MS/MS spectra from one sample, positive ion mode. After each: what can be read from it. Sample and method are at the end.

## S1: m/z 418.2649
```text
89.060[100%] C4H9O2+;
86.097[90%];
133.086[72%] C6H13O3+;
72.081[59%];
145.086[35%] C7H13O3+;
70.065[23%];
101.060[23%] C5H9O2+;
401.239[21%] C17H37O10+ loss of NH3;
84.081[11%];
187.072[10%];
157.134[10%];
57.034[10%] C3H5O+;
83.049[9%] C5H7O+;
129.102[9%];
87.044[8%] C4H7O2+;
143.118[8%];
87.100[8%];
418.267[8%] C17H40NO10+ precursor;
159.077[7%];
84.045[7%];
116.071[7%];
201.123[7%];
189.112[6%] C9H17O4+;
74.060[6%];
185.128[6%];
110.071[6%];
173.129[5%];
207.123[5%] C9H19O5+;
289.186[5%];
130.050[5%];
140.082[5%];
171.113[5%];
177.112[5%] C8H17O4+;
130.086[5%];
127.039[5%] C6H7O3+;
195.123[5%] C8H19O5+
```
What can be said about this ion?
Composition C17H40NO10+; not identified further. (p = 0.99). Eluted at 1.7 min.

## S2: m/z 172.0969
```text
83.049[100%] C5H7O+ loss of C3H7NO2;
126.091[96%] C7H12NO+ loss of CH2O2;
72.081[26%] C4H10N+ loss of C4H4O3;
172.097[21%] C8H14NO3+ precursor;
55.055[15%] C4H7+ loss of C4H7NO3;
69.070[14%] C5H9+ loss of C3H5NO3;
83.086[13%] C6H11+ loss of C2H3NO3;
76.040[7%] C2H6NO2+ loss of C6H8O;
148.977[7%];
84.081[6%] C5H10N+ loss of C3H4O3;
55.018[6%] C3H3O+ loss of C5H11NO2;
150.014[5%];
69.034[4%] C4H5O+ loss of C4H9NO2;
98.097[4%] C6H12N+ loss of C2H2O3;
149.941[4%];
127.095[4%];
130.967[4%];
84.053[3%];
122.019[3%];
130.086[2%];
97.065[2%];
98.060[2%];
89.071[2%];
70.065[2%];
125.961[2%];
72.045[1%];
131.930[1%];
107.950[1%];
86.097[1%];
90.903[1%];
154.123[1%]
```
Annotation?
C8H14NO3+; most likely C8H13NO3 as [M+H]+. No structure assigned. (p = 0.87). Eluted at 1.6 min.

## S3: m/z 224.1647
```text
150.091[100%] C9H12NO+ loss of C4H10O;
224.165[37%] C13H22NO2+ precursor;
168.102[10%] C9H14NO2+ loss of C4H8;
59.050[8%] C3H7O+ loss of C10H15NO;
131.070[5%];
196.133[5%] C11H18NO2+ loss of C2H4;
136.112[5%] C9H14N+ loss of C4H8O2;
151.095[4%];
133.065[3%];
57.070[3%];
89.060[3%];
206.154[3%];
155.974[2%];
200.972[2%];
110.060[2%];
178.122[2%];
105.070[2%];
206.118[2%];
152.143[2%];
113.964[2%];
103.075[1%];
86.097[1%];
84.081[1%];
141.959[1%];
95.049[1%];
177.956[1%];
159.969[1%];
151.135[1%];
109.065[1%];
76.040[1%];
70.065[1%];
107.049[1%]
```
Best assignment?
Composition C13H22NO2+; not identified further. (p = 1.00). Eluted at 1.6 min.

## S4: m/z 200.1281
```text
72.081[100%] C4H10N+ loss of C6H8O3;
118.086[39%] C5H12NO2+ loss of C5H6O;
128.951[36%];
105.070[28%] C8H9+ loss of C2H9NO3;
55.055[24%] C4H7+ loss of C6H11NO3;
115.087[22%];
146.962[21%];
116.071[21%] C5H10NO2+ loss of C5H8O;
86.097[21%] C5H12N+ loss of C5H6O3;
154.123[16%] C9H16NO+ loss of CH2O2;
135.945[13%];
57.070[12%] C4H9+ loss of C6H9NO3;
58.066[11%] C3H8N+ loss of C7H10O3;
158.961[11%];
98.060[11%] C5H8NO+ loss of C5H10O2;
98.096[10%] C6H12N+ loss of C4H6O3;
83.049[9%] C5H7O+ loss of C5H11NO2;
153.956[8%];
84.081[8%] C5H10N+ loss of C5H8O3;
69.070[7%] C5H9+ loss of C5H9NO3;
55.935[7%];
70.066[6%] C4H8N+ loss of C6H10O3;
154.159[6%];
74.097[6%] C4H12N+ loss of C6H6O3;
88.968[5%];
154.086[5%] C8H12NO2+ loss of C2H6O;
81.070[4%] C6H9+ loss of C4H9NO3;
123.117[4%] C9H15+ loss of CH3NO3;
125.961[4%];
69.034[4%] C4H5O+ loss of C6H13NO2;
126.091[4%];
176.972[4%];
97.065[4%];
85.065[4%];
56.965[3%];
158.082[3%]
```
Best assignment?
C10H18NO3+; most likely C10H17NO3 as [M+H]+. No structure assigned. Class: Carboxylic acids and derivatives. (p = 0.93). Eluted at 1.8 min.

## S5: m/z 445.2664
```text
86.097[100%] C5H12N+;
72.081[24%] C4H10N+;
70.065[22%] C4H8N+;
201.087[21%] C8H13N2O4+;
199.180[18%] C11H23N2O+;
157.134[15%] C8H17N2O+;
261.144[13%] C11H21N2O5+ loss of C9H16N2O2;
185.129[12%] C9H17N2O2+;
148.061[7%] C5H10NO4+;
84.081[7%] C5H10N+;
147.076[6%] C5H11N2O3+;
84.045[6%] C4H6NO+;
227.175[6%] C12H23N2O2+;
202.108[6%] C9H16NO4+;
129.102[6%] C6H13N2O+;
130.050[5%] C5H8NO3+;
185.165[5%] C10H21N2O+;
136.076[5%] C8H10NO+;
116.071[4%] C5H10NO2+;
90.055[4%] C3H8NO2+;
230.113[4%];
110.071[4%];
213.160[4%];
173.092[4%];
235.142[3%];
219.098[3%];
102.092[3%];
87.100[3%];
215.140[3%];
148.097[3%];
201.124[3%];
85.065[3%];
243.134[3%];
233.114[3%];
102.055[3%];
130.087[3%]
```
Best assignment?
C20H37N4O7+; most likely C20H36N4O7 as [M+H]+. No structure assigned. (p = 0.94). Eluted at 1.7 min.

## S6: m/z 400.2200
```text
400.218[100%] C17H30N5O6+ precursor;
70.065[76%] C4H8N+;
86.097[74%] C5H12N+;
166.123[37%] C10H16NO+;
140.082[31%] C6H10N3O+;
271.176[30%] C12H23N4O3+ loss of C5H7NO3;
173.092[29%] C7H13N2O3+;
72.081[28%] C4H10N+;
116.071[24%] C5H10NO2+;
110.071[24%] C5H8N3+;
175.119[24%] C6H15N4O2+;
84.044[21%] C4H6NO+;
84.081[21%] C5H10N+;
114.091[18%] C6H12NO+;
112.087[18%] C5H10N3+;
60.056[17%];
158.093[16%] C6H12N3O2+;
98.060[15%] C5H8NO+;
187.107[14%] C8H15N2O3+;
253.167[13%] C12H21N4O2+ loss of C5H9NO4;
156.077[13%] C6H10N3O2+;
185.165[13%] C10H21N2O+;
130.050[12%] C5H8NO3+;
81.034[12%] C5H5O+;
97.065[12%] C6H9O+;
129.102[12%] C6H13N2O+;
236.140[11%] C12H18N3O2+ loss of C5H12N2O4;
115.087[10%] C5H11N2O+;
287.135[10%] C11H19N4O5+ loss of C6H11NO;
198.112[9%] C10H16NO3+;
208.144[9%] C11H18N3O+ loss of C6H12N2O5;
102.055[9%] C4H8NO2+;
215.138[8%] C10H19N2O3+ loss of C7H11N3O3;
211.143[8%] C11H19N2O2+ loss of C6H11N3O4;
148.060[8%] C5H10NO4+;
69.070[7%] C5H9+
```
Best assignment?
C17H30N5O6+; most likely C17H29N5O6 as [M+H]+. No structure assigned. (p = 0.98). Eluted at 1.6 min.
Structure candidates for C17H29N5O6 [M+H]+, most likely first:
  CCCC=CC(=O)NC(CCCNC(=N)N)C(=O)NC(CCC(=O)O)C(=O)O (in silico) 0.19
  other 0.81

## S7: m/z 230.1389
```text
97.065[100%] C6H9O+ loss of C5H11NO3;
69.070[89%] C5H9+ loss of C6H11NO4;
212.128[89%] C11H18NO3+ loss of H2O;
134.045[83%] C4H8NO4+ loss of C7H12;
116.071[61%] C5H10NO2+ loss of C6H10O2;
100.076[38%] C5H10NO+ loss of C6H10O3;
70.065[33%] C4H8N+ loss of C7H12O4;
88.039[31%] C3H6NO2+ loss of C8H14O2;
85.065[26%] C5H9O+ loss of C6H11NO3;
84.081[23%] C5H10N+ loss of C6H10O4;
148.097[22%] C6H14NO3+ loss of C5H6O;
212.093[21%];
116.034[21%] C4H6NO3+ loss of C7H14O;
102.091[18%] C5H12NO+ loss of C6H8O3;
87.055[17%];
83.049[17%] C5H7O+ loss of C6H13NO3;
72.081[15%] C4H10N+ loss of C7H10O4;
55.055[15%] C4H7+ loss of C7H13NO4;
86.097[15%] C5H12N+ loss of C6H8O4;
130.086[15%] C6H12NO2+ loss of C5H8O2;
98.068[12%];
184.097[11%] C9H14NO3+ loss of C2H6O;
74.024[10%] C2H4NO2+ loss of C9H16O2;
230.136[8%];
57.070[8%] C4H9+ loss of C7H11NO4;
145.097[7%];
166.123[6%] C10H16NO+ loss of CH2O2 + H2O;
129.102[6%];
166.086[6%] C9H12NO2+ loss of C2H8O2;
152.071[5%] C8H10NO2+ loss of C3H10O2;
213.132[4%];
67.055[4%] C5H7+ loss of C6H13NO4;
74.060[4%];
114.091[4%];
117.074[3%];
213.096[3%]
```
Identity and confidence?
C11H20NO4+; most likely C11H19NO4 as [M+H]+. No structure assigned. (p = 0.99). Eluted at 1.6 min.

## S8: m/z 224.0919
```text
76.040[100%] C2H6NO2+ loss of C9H8O2;
224.092[78%] C11H14NO4+ precursor;
121.065[22%] C8H9O+ loss of C3H5NO3;
196.097[16%] C10H14NO3+ loss of CO;
178.086[11%] C10H12NO2+ loss of CH2O2;
103.054[8%] C8H7+ loss of C3H7NO4;
209.069[8%];
206.081[6%] C11H12NO3+ loss of H2O;
164.071[6%] C9H10NO2+ loss of C2H4O2;
59.050[5%] C3H7O+ loss of C8H7NO3;
146.060[5%] C9H8NO+ loss of C2H6O3;
155.975[5%];
181.073[5%];
192.066[5%] C10H10NO3+ loss of CH4O;
163.063[4%];
136.076[4%];
153.078[4%];
160.075[4%];
200.973[4%];
150.092[3%];
177.956[3%];
168.102[3%];
132.081[3%];
73.029[3%];
86.097[3%];
165.042[3%];
193.072[2%];
79.054[2%];
180.066[2%];
105.070[2%];
194.045[2%];
72.081[2%];
84.081[2%];
207.149[2%];
84.045[2%];
70.065[2%]
```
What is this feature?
C11H14NO4+; most likely C11H13NO4 as [M+H]+. No structure assigned. (p = 0.99). Eluted at 1.8 min.
Structure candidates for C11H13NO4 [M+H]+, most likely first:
  O=C(O)CNC(=O)C(O)Cc1ccccc1 (in silico) 0.18
  other 0.82

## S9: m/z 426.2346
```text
110.071[100%] C5H8N3+;
213.098[95%] C8H13N4O3+;
72.081[28%] C4H10N+;
426.235[16%] C19H32N5O6+ precursor;
203.118[13%] C12H15N2O+;
70.065[11%] C4H8N+;
186.149[11%] C10H20NO2+;
195.087[9%];
168.138[8%] C10H18NO+;
120.081[8%] C8H10N+;
251.121[8%];
351.204[7%] C17H27N4O4+ loss of C2H5NO2;
138.066[6%] C6H8N3O+;
86.096[5%] C5H12N+;
214.102[5%];
104.053[4%];
213.122[4%];
158.097[4%];
84.081[3%];
408.225[3%];
156.077[3%];
129.102[2%];
84.045[2%];
116.071[2%];
111.075[2%];
214.144[2%];
148.060[2%];
114.091[2%];
187.108[2%];
130.050[2%];
333.192[2%];
215.139[2%];
166.061[2%];
56.050[2%];
102.055[1%];
336.165[1%]
```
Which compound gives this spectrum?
C19H32N5O6+; most likely C19H31N5O6 as [M+H]+. No structure assigned. (p = 0.98). Eluted at 1.6 min.
Structure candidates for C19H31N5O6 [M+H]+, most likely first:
  CCCC(O)CC(=O)NC(C(=O)NC(Cc1cnc[nH]1)C(=O)NCC(=O)O)C(C)C (in silico) 0.18
  other 0.82

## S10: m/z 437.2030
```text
120.081[100%] C8H10N+;
281.113[23%] C13H17N2O5+ loss of C7H12N2O2;
129.102[21%] C6H13N2O+;
72.081[18%] C4H10N+;
86.097[12%] C5H12N+;
437.199[10%] C20H29N4O7+ precursor;
110.071[9%] C5H8N3+;
70.065[9%] C4H8N+;
157.097[5%] C7H13N2O2+;
121.084[3%];
84.081[3%];
84.045[2%];
102.055[2%];
166.086[2%];
156.077[2%];
259.143[2%];
74.060[2%];
187.108[2%];
420.174[2%];
136.076[2%];
130.050[2%];
183.113[2%];
116.071[2%];
223.107[2%];
120.057[1%];
173.129[1%]
```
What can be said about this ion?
C20H29N4O7+; most likely C20H28N4O7 as [M+H]+. No structure assigned. (p = 0.95). Eluted at 1.8 min.
Structure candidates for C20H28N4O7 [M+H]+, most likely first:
  CC(C)C(NC(=O)CN)C(=O)NC(CC(=O)O)C(=O)NC(Cc1ccccc1)C(=O)O (in silico) 0.15
  other 0.85

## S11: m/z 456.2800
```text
244.129[100%] C10H18N3O4+;
187.108[94%] C8H15N2O3+;
70.065[81%] C4H8N+;
155.082[74%] C7H11N2O2+;
127.087[62%] C6H11N2O+;
86.097[51%] C5H12N+;
72.081[31%] C4H10N+;
185.165[30%] C10H21N2O+;
456.287[11%] C21H38N5O6+ precursor;
110.071[10%] C5H8N3+;
227.102[9%] C10H15N2O4+;
213.160[8%] C11H21N2O2+;
245.111[7%];
353.185[7%];
226.119[7%] C10H16N3O3+;
215.139[6%] C10H19N2O3+;
230.115[6%];
84.081[5%] C5H10N+;
245.134[5%];
231.096[5%];
169.134[5%] C9H17N2O+;
116.071[5%] C5H10NO2+;
156.077[4%] C6H10N3O2+;
183.149[4%] C10H19N2O+;
129.102[4%] C6H13N2O+;
270.181[4%] C13H24N3O3+ loss of C8H14N2O3;
197.129[4%];
188.111[3%];
343.199[3%];
171.113[3%];
84.045[3%];
438.274[2%];
211.144[2%];
175.119[2%];
128.071[2%];
101.071[2%]
```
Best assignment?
C21H38N5O6+; most likely C21H37N5O6 as [M+H]+. No structure assigned. Class: Polypeptides. (p = 0.99). Eluted at 1.6 min.

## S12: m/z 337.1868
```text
156.077[100%] C6H10N3O2+ loss of C10H15NO2;
110.071[50%] C5H8N3+;
72.081[26%] C4H10N+;
86.097[22%] C5H12N+;
70.065[15%] C4H8N+;
154.123[13%] C9H16NO+ loss of C7H9N3O3;
337.186[12%] C16H25N4O4+ precursor;
120.081[7%] C8H10N+;
187.054[7%];
84.081[6%] C5H10N+;
129.102[5%] C6H13N2O+;
173.128[3%];
182.118[3%];
233.165[3%];
157.081[3%];
84.045[2%];
55.055[2%];
116.071[2%];
164.071[2%];
88.039[2%];
250.092[2%];
102.055[2%];
69.070[2%];
83.049[2%];
87.100[2%];
186.046[2%];
95.060[2%];
264.107[1%];
74.060[1%];
130.050[1%];
111.075[1%];
102.091[1%];
167.055[1%];
173.092[1%];
60.045[1%];
90.055[1%]
```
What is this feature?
C16H25N4O4+; most likely C16H24N4O4 as [M+H]+. No structure assigned. Class: Carboxylic acids and derivatives. (p = 0.97). Eluted at 1.7 min.

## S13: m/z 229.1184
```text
97.065[100%] C6H9O+ loss of C4H8N2O3;
116.071[33%] C5H10NO2+ loss of C5H7NO2;
69.070[29%] C5H9+ loss of C5H8N2O4;
212.092[22%] C10H14NO4+ loss of NH3;
134.045[21%] C4H8NO4+ loss of C6H9N;
87.055[21%] C3H7N2O+ loss of C7H10O3;
70.065[20%] C4H8N+ loss of C6H9NO4;
212.128[18%];
181.097[12%] C9H13N2O2+ loss of CH4O2;
88.039[10%] C3H6NO2+ loss of C7H11NO2;
86.097[9%] C5H12N+ loss of C5H5NO4;
85.065[7%] C5H9O+ loss of C5H8N2O3;
72.081[7%] C4H10N+ loss of C6H7NO4;
67.055[7%] C5H7+ loss of C5H10N2O4;
100.076[6%] C5H10NO+ loss of C5H7NO3;
84.081[6%] C5H10N+ loss of C5H7NO4;
83.049[6%] C5H7O+ loss of C5H10N2O3;
184.097[6%] C9H14NO3+ loss of CH3NO;
145.097[6%] C6H13N2O2+ loss of C4H4O2;
116.034[5%] C4H6NO3+ loss of C6H11NO;
95.049[4%] C6H7O+ loss of C4H10N2O3;
113.060[4%] C6H9O2+ loss of C4H8N2O2;
130.086[4%];
182.117[3%];
129.102[3%];
210.113[3%];
55.055[3%];
98.068[3%];
102.091[3%];
71.049[3%];
74.024[3%];
148.097[3%];
74.060[2%];
57.070[2%];
70.029[2%];
157.084[2%]
```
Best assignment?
C10H17N2O4+; most likely C10H16N2O4 as [M+H]+. No structure assigned. Class: Carboxylic acids and derivatives. (p = 0.96). Eluted at 1.6 min.
Structure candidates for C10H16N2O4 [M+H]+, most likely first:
  CCCC=CC(=O)NC(CC(N)=O)C(=O)O (in silico) 0.23
  other 0.77

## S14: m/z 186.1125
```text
86.097[100%] C5H12N+ loss of C4H4O3;
69.070[55%] C5H9+ loss of C4H7NO3;
90.055[23%] C3H8NO2+ loss of C6H8O;
158.118[18%] C8H16NO2+ loss of CO;
168.102[18%] C9H14NO2+ loss of H2O;
72.081[15%] C4H10N+ loss of C5H6O3;
186.113[13%] C9H16NO3+ precursor;
98.060[13%] C5H8NO+ loss of C4H8O2;
140.107[12%] C8H14NO+ loss of CH2O2;
70.065[10%] C4H8N+ loss of C5H8O3;
69.034[9%] C4H5O+ loss of C5H11NO2;
163.941[8%];
55.935[8%];
109.065[8%] C7H9O+ loss of C2H7NO2;
123.081[7%] C8H11O+ loss of CH5NO2;
84.960[6%];
97.065[6%] C6H9O+ loss of C3H7NO2;
84.081[6%] C5H10N+ loss of C4H6O3;
123.945[6%];
181.951[5%];
154.086[5%] C8H12NO2+ loss of CH4O;
128.951[5%];
126.091[4%];
95.086[4%];
105.935[4%];
81.070[4%];
90.948[4%];
55.055[3%];
126.055[3%];
146.961[3%];
88.039[3%];
56.965[3%];
125.079[3%];
110.071[3%];
71.086[3%];
169.086[3%]
```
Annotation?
Composition C9H16NO3+; not identified further. (p = 0.99). Eluted at 1.8 min.

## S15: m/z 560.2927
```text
245.113[100%] C10H17N2O5+;
70.065[61%] C4H8N+;
86.097[45%] C5H12N+;
185.092[13%] C8H13N2O3+;
72.081[10%] C4H10N+;
84.081[6%] C5H10N+;
298.175[5%] C14H24N3O4+;
203.103[5%] C8H15N2O4+;
130.086[4%] C6H12NO2+;
413.202[4%];
148.060[4%];
246.116[4%];
148.097[4%];
74.060[3%];
187.108[3%];
175.108[3%];
129.103[3%];
560.292[3%] C24H42N5O10+ precursor;
358.198[3%];
85.065[3%];
70.029[3%];
141.066[2%];
199.108[2%];
217.119[2%];
116.071[2%];
152.071[2%];
316.187[2%];
136.076[2%];
229.154[2%];
169.097[2%];
69.070[2%];
71.069[2%];
84.045[2%];
227.103[2%];
102.091[2%];
213.159[2%]
```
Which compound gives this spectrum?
C24H42N5O10+; most likely C24H41N5O10 as [M+H]+. No structure assigned. (p = 1.00). Eluted at 1.6 min.

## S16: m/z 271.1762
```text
271.176[100%] C12H23N4O3+ precursor;
166.123[48%] C10H16NO+ loss of C2H7N3O2;
158.093[48%] C6H12N3O2+ loss of C6H11NO;
212.128[47%] C11H18NO3+ loss of CH5N3;
86.097[36%] C5H12N+ loss of C7H11N3O3;
81.034[27%] C5H5O+ loss of C7H18N4O2;
140.082[20%] C6H10N3O+ loss of C6H13NO2;
60.056[16%];
98.060[15%] C5H8NO+ loss of C7H15N3O2;
208.144[14%] C11H18N3O+ loss of CH5NO2;
84.081[13%] C5H10N+ loss of C7H13N3O3;
70.065[13%] C4H8N+;
72.081[8%] C4H10N+ loss of C8H13N3O3;
130.086[7%] C6H12NO2+ loss of C6H11N3O;
97.065[5%] C6H9O+ loss of C6H14N4O2;
213.159[4%] C11H21N2O2+ loss of CH2N2O;
69.070[4%] C5H9+;
194.117[4%];
110.071[4%] C5H8N3+ loss of C7H15NO3;
129.102[4%] C6H13N2O+ loss of C6H10N2O2;
211.145[3%] C11H19N2O2+ loss of CH4N2O;
102.091[3%] C5H12NO+ loss of C7H11N3O2;
254.149[3%] C12H20N3O3+ loss of NH3;
67.055[3%] C5H7+;
236.139[3%] C12H18N3O2+ loss of H2O + NH3;
157.109[2%] C6H13N4O+ loss of C6H10O2;
55.055[2%] C4H7+;
153.111[2%];
58.066[2%] C3H8N+;
213.131[2%];
112.087[2%] C5H10N3+ loss of C7H13NO3;
124.076[2%] C7H10NO+ loss of C5H13N3O2;
99.044[1%];
53.039[1%];
116.070[1%];
84.045[1%]
```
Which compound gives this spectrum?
Composition C12H23N4O3+; not identified further. Class: Carboxylic acids and derivatives. (p = 1.00). Eluted at 1.8 min.

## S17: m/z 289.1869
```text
72.081[100%] C4H10N+;
86.097[84%] C5H12N+;
289.187[71%] C12H25N4O4+ precursor;
172.133[65%] C9H18NO2+ loss of C3H7N3O2;
84.081[60%] C5H10N+;
176.103[51%] C6H14N3O3+ loss of C6H11NO;
70.065[45%] C4H8N+;
154.123[44%] C9H16NO+ loss of C3H9N3O3;
129.102[34%] C6H13N2O+ loss of C6H12N2O3;
257.150[29%];
200.128[29%] C10H18NO3+ loss of C2H7N3O;
214.131[23%];
192.063[20%];
98.060[18%] C5H8NO+ loss of C7H17N3O3;
182.118[16%] C10H16NO2+ loss of C2H9N3O2;
116.071[14%] C5H10NO2+ loss of C7H15N3O2;
143.119[12%] C7H15N2O+ loss of C5H10N2O3;
97.065[11%] C6H9O+ loss of C6H16N4O3;
132.102[11%] C6H14NO2+ loss of C6H11N3O2;
130.098[11%] C5H12N3O+ loss of C7H13NO3;
230.138[10%] C11H20NO4+ loss of CH5N3;
98.097[10%] C6H12N+ loss of C6H13N3O4;
130.087[10%] C6H12NO2+ loss of C6H13N3O2;
96.045[10%] C5H6NO+ loss of C7H19N3O3;
84.045[9%] C4H6NO+;
71.050[9%] C4H7O+;
209.129[9%] C11H17N2O2+ loss of CH8N2O2;
118.086[8%] C5H12NO2+ loss of C7H13N3O2;
126.056[8%] C6H8NO2+ loss of C6H17N3O2;
131.081[8%] C5H11N2O2+ loss of C7H14N2O2;
171.113[8%] C8H15N2O2+ loss of C4H10N2O2;
142.087[8%] C7H12NO2+ loss of C5H13N3O2;
69.070[7%] C5H9+;
85.065[7%] C5H9O+;
157.097[7%] C7H13N2O2+ loss of C5H12N2O2;
211.145[7%] C11H19N2O2+ loss of CH6N2O2
```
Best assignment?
C12H25N4O4+; most likely C12H24N4O4 as [M+H]+. No structure assigned. (p = 0.91). Eluted at 1.6 min.

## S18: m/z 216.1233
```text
120.066[100%] C4H10NO3+ loss of C6H8O;
69.070[69%] C5H9+ loss of C5H9NO4;
102.055[59%] C4H8NO2+ loss of C6H10O2;
74.060[42%] C3H8NO+ loss of C7H10O3;
216.123[25%] C10H18NO4+ precursor;
56.050[15%] C3H6N+ loss of C7H12O4;
86.097[10%];
70.065[7%];
198.112[7%] C10H16NO3+ loss of H2O;
170.118[6%] C9H16NO2+ loss of CH2O2;
84.081[6%];
97.065[5%] C6H9O+ loss of C4H9NO3;
116.071[4%];
72.081[3%];
84.045[3%];
129.102[3%];
152.107[3%] C9H14NO+ loss of CH2O2 + H2O;
156.066[2%];
60.081[2%];
55.055[2%];
67.055[2%];
95.049[2%];
156.102[2%];
110.071[2%];
70.074[2%];
83.049[2%];
95.086[1%]
```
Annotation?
Level 3: related to the [M+H]+ ion of hexanoylhomoserine, CCCCCC(=O)NC(CCO)C(=O)O, with -H2 (-2.0157 Da). Likely C10H17NO4, observed as [M+H]+. Suggests two fewer hydrogens (one more ring or double bond). Treat the relationship as a lead only. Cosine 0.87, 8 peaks. Eluted at 1.7 min.

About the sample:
Source given for the study: environmental samples
Mass spectrometer: Q Exactive
Preparation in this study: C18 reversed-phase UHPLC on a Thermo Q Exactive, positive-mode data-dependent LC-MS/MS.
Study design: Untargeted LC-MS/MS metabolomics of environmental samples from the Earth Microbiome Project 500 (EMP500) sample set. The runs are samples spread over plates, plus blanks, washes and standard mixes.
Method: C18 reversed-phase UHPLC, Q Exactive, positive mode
Study: EMP 500 Metabolomics
